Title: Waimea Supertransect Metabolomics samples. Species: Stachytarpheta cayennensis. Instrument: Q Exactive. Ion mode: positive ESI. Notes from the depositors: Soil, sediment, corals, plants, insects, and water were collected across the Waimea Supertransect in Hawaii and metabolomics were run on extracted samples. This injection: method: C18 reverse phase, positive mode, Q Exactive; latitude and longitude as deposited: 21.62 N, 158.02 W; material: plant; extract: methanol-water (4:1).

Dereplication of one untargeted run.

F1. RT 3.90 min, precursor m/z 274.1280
peakList = {114.055: (118, "C5H8NO2+"), 144.102: (246, "C7H14NO2+"), 146.081: (382, "C6H12NO3+"), 172.097: (446, "C8H14NO3+"), 174.076: (237, "C7H12NO4+"), 188.128: (348, "C9H18NO3+"), 200.092: (498, "C9H14NO4+"), 200.128: (188, "C10H18NO3+"), 228.123: (212, "C11H18NO4+"), 246.133: (999, "C11H20NO5+")}
Assignment: Composition C12H20NO6+; not identified further.

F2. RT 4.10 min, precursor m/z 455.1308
peakList = {198.028: 72, 217.047: (220, "C10H10NaO4+"), 229.047: (283, "C11H10NaO4+"), 230.055: (999, "C11H11NaO4+•"), 231.063: (239, "C11H12NaO4+"), 247.057: (81, "C11H12NaO5+"), 248.065: (165, "C11H13NaO5+•"), 405.094: 94, 437.120: (156, "C22H22NaO8+"), 455.131: (665, "C22H24NaO9+ precursor")}
Assignment: Composition C22H24NaO9+; not identified further. This ion alone may not settle the call.

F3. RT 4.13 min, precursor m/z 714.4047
peakList = {95.086: (280, "C7H11+"), 119.086: (316, "C9H11+"), 141.018: (297, "C6H5O4+"), 145.101: (342, "C11H13+"), 159.117: (279, "C12H15+"), 173.132: (264, "C13H17+"), 187.148: (943, "C14H19+"), 201.164: (489, "C15H21+"), 203.143: (999, "C14H19O+"), 467.316: 244}
Assignment: Ion C36H60NO13+, likely [M+NH4]+ of C36H56O13; structure open.

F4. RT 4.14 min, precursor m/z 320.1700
peakList = {98.060: (185, "C5H8NO+"), 99.044: (155, "C5H7O2+"), 128.071: (194, "C6H10NO2+"), 146.081: (193, "C6H12NO3+"), 156.065: (217, "C7H10NO3+"), 158.117: (327, "C8H16NO2+"), 188.092: (616, "C8H14NO4+"), 200.128: (402, "C10H18NO3+"), 246.133: (185, "C11H20NO5+"), 274.164: (999, "C13H24NO5+")}
Assignment: Ion C14H26NO7+, likely [M+H]+ of C14H25NO7; structure open.

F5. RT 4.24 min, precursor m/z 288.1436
peakList = {130.050: (179, "C5H8NO3+"), 146.081: (292, "C6H12NO3+"), 158.117: (155, "C8H16NO2+"), 186.112: (331, "C9H16NO3+"), 202.144: (406, "C10H20NO3+"), 204.086: (185, "C8H14NO5+"), 214.107: (400, "C10H16NO4+"), 214.143: 187, 242.139: (154, "C12H20NO4+"), 260.149: (999, "C12H22NO5+")}
Assignment: Best ion formula, uncertain: C13H22NO6+.
